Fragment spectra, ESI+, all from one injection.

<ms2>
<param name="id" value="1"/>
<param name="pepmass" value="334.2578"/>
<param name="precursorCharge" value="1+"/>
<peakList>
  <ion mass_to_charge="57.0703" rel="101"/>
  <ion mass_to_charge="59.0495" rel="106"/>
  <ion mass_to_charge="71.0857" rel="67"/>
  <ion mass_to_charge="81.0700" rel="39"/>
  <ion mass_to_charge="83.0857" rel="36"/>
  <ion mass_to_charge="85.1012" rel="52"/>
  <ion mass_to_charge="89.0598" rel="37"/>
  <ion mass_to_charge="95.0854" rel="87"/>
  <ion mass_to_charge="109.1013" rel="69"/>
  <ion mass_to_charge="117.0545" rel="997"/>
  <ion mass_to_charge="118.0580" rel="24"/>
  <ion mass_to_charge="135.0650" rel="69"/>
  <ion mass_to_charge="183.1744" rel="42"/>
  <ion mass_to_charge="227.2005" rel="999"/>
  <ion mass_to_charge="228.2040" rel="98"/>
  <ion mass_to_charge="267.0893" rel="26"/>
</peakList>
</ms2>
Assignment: Ion C17H36NO5+, likely [M+NH4]+ of C17H32O5; structure open. Class: Fatty Acyls. (p = 1.00). tR 7.4 min.
Ranked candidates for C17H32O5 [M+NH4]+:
2-(2-methoxy-2-oxoethoxy)ethyl dodecanoate, CCCCCCCCCCCC(=O)OCCOCC(=O)OC (0.21)
none of these (0.79)
Annotated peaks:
57.0703 C4H9+
59.0495 C3H7O+
71.0857 C5H11+
85.1012 C6H13+
95.0854 C7H11+
109.1013 C8H13+
117.0545 C5H9O3+
135.0650 C5H11O4+
183.1744 C12H23O+
227.2005 C14H27O2+

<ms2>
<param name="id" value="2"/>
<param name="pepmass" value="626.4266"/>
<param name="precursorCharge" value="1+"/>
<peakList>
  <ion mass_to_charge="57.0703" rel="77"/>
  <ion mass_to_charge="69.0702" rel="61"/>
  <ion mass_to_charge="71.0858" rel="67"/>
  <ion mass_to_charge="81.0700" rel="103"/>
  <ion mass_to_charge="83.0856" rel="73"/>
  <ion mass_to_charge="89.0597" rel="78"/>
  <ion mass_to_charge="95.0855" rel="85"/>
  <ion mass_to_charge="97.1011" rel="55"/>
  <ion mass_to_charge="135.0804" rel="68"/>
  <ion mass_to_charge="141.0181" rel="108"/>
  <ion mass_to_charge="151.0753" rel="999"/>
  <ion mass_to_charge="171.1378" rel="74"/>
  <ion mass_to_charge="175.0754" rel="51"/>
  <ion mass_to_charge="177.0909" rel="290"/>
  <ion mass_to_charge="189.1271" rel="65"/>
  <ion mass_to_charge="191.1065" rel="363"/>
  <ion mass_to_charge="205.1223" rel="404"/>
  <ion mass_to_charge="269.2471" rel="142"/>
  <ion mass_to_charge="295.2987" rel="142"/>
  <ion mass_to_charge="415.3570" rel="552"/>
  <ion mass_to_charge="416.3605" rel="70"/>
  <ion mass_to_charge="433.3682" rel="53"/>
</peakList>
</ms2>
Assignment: Ion C34H60NO9+, likely [M+NH4]+ of C34H56O9; structure open. Class: Prenol lipids. (p = 0.94). tR 7.6 min.
Annotated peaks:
57.0703 C4H9+
69.0702 C5H9+
71.0858 C5H11+
81.0700 C6H9+
83.0856 C6H11+
95.0855 C7H11+
97.1011 C7H13+
135.0804 C9H11O+
141.0181 C6H5O4+
151.0753 C9H11O2+
171.1378 C10H19O2+
175.0754 C11H11O2+
177.0909 C11H13O2+
189.1271 C13H17O+
191.1065 C12H15O2+
205.1223 C13H17O2+
269.2471 C17H33O2+
295.2987 C20H39O+
415.3570 C28H47O2+
433.3682 C28H49O3+

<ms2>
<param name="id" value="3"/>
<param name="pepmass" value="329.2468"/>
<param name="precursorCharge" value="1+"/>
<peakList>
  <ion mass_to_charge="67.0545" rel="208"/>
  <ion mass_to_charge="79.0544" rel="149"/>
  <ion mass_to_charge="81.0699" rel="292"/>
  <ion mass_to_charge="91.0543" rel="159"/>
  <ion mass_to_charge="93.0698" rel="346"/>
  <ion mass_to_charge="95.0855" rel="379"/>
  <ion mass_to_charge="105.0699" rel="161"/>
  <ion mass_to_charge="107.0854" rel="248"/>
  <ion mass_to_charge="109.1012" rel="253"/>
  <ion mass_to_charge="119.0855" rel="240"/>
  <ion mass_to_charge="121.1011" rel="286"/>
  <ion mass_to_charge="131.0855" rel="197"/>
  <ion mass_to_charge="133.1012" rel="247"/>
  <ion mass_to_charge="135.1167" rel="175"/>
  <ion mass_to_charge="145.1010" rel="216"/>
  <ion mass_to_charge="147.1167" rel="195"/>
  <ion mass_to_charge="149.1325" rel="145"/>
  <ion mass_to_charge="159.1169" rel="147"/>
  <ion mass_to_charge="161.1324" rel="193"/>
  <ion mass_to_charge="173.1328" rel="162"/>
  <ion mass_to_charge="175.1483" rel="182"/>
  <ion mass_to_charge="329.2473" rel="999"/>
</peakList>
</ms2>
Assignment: Composition C22H33O2+; not identified further. Class: Fatty Acyls. (p = 1.00). tR 7.6 min.
Annotated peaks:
67.0545 C5H7+
79.0544 C6H7+
81.0699 C6H9+
91.0543 C7H7+
93.0698 C7H9+
95.0855 C7H11+
105.0699 C8H9+
107.0854 C8H11+
109.1012 C8H13+
119.0855 C9H11+
121.1011 C9H13+
131.0855 C10H11+
135.1167 C10H15+
145.1010 C11H13+
147.1167 C11H15+
149.1325 C11H17+
159.1169 C12H15+
161.1324 C12H17+
173.1328 C13H17+
175.1483 C13H19+
329.2473 C22H33O2+ precursor

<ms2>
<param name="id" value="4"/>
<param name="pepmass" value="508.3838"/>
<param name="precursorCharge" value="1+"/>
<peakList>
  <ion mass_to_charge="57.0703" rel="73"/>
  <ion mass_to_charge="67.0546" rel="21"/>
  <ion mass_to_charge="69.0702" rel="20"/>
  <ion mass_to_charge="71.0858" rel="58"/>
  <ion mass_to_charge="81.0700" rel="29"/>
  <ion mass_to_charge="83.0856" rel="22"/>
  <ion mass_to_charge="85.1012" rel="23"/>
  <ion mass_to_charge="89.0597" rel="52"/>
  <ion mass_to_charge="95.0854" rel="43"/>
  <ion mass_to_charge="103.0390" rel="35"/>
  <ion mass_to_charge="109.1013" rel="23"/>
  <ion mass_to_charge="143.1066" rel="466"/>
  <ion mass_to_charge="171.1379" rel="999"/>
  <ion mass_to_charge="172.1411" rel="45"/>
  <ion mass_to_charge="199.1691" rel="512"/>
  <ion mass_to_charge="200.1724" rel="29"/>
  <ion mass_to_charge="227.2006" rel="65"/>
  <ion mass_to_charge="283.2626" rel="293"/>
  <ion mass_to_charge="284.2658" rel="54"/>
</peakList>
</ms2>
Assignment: Ion C26H54NO8+, likely [M+NH4]+ of C26H50O8; structure open. (p = 0.97). tR 7.7 min.
Ranked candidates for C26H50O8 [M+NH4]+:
CCCCCCCCCC(=O)OCCOCCOCCOCCOCCOC(=O)CCCCC (0.27)
CCCCCCCCCCCCCCCC(=O)OCCOCCOCCOCCOCC(=O)O (0.19)
CCCCCCCC(=O)OCCOCCOCCOCCOCCOC(=O)CCCCCCC (0.06)
none of these (0.48)
Annotated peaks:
57.0703 C4H9+
71.0858 C5H11+
89.0597 C4H9O2+
95.0854 C7H11+
143.1066 C8H15O2+
171.1379 C10H19O2+
199.1691 C12H23O2+
227.2006 C14H27O2+
283.2626 C18H35O2+

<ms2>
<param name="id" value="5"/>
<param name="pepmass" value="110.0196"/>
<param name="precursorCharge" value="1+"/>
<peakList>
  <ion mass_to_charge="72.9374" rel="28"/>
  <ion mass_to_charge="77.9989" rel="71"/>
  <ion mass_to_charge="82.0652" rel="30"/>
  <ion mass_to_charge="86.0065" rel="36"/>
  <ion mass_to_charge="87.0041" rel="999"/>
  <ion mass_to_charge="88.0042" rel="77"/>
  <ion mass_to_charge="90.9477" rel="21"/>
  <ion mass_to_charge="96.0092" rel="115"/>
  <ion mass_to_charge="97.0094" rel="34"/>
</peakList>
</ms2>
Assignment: Unknown. tR 8.0 min.

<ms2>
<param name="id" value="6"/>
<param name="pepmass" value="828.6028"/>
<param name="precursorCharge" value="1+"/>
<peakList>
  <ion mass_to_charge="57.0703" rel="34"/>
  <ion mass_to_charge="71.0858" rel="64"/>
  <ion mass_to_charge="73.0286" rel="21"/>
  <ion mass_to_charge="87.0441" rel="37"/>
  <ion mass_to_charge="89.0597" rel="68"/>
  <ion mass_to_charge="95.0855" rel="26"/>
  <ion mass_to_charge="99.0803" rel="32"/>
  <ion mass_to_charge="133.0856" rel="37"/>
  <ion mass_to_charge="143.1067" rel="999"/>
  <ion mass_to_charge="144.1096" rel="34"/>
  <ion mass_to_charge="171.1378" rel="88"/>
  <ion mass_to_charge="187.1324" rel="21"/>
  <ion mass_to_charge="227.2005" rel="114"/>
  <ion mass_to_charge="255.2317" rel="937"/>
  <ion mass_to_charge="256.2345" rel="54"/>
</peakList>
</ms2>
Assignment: Ion C42H86NO14+, likely [M+NH4]+ of C42H82O14; structure open. (p = 0.95). tR 8.5 min.
Annotated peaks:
71.0858 C5H11+
89.0597 C4H9O2+
143.1067 C8H15O2+
171.1378 C10H19O2+
227.2005 C14H27O2+
255.2317 C16H31O2+

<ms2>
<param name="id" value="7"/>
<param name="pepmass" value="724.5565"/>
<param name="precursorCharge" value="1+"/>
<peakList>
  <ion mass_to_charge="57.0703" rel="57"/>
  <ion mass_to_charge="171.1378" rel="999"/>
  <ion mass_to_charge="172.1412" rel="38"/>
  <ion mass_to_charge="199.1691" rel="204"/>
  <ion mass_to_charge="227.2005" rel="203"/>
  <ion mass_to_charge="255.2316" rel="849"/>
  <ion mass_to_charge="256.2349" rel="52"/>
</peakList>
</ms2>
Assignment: Ion C38H78NO11+, likely [M+NH4]+ of C38H74O11; structure open. Class: Glycerolipids. (p = 0.97). tR 9.0 min.
Ranked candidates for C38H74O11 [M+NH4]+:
CCCCCCCCCCCCCC(=O)OCCOCCOCCOCCOCCOCCOCCOCCOC(=O)CCCCCCC (in silico) (0.18)
CCCCCCCCCCCC(=O)OCCOCCOCCOCCOCCOCCOCCOCCOC(=O)CCCCCCCCC (0.04)
none of these (0.78)
Annotated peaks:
57.0703 C4H9+
171.1378 C10H19O2+
199.1691 C12H23O2+
227.2005 C14H27O2+
255.2316 C16H31O2+

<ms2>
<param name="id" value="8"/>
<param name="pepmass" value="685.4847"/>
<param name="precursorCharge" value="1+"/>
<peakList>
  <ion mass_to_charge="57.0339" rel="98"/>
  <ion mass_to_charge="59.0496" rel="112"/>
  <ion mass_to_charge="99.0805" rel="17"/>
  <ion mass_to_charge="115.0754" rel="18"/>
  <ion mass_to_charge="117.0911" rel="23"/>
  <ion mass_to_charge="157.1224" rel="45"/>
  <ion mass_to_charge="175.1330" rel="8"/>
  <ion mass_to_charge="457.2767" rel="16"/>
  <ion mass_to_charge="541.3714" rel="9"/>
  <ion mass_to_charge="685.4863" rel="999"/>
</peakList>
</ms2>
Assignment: Ion C36H70NaO10+, likely [M+Na]+ of C36H70O10; structure open. This ion alone may not settle the call. (p = 0.92). tR 9.1 min.
Annotated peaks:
57.0339 C3H5O+
59.0496 C3H7O+
99.0805 C6H11O+
115.0754 C6H11O2+
117.0911 C6H13O2+
157.1224 C9H17O2+
175.1330 C9H19O3+
457.2767 C22H42NaO8+
541.3714 C28H54NaO8+
685.4863 C36H70NaO10+ precursor

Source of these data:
Organism: Homo sapiens
Acquired on: Q Exactive
Study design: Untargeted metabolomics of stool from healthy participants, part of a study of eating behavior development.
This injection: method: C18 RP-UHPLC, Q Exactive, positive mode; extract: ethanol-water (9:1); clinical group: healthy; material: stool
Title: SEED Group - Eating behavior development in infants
Keywords: Metabolomics
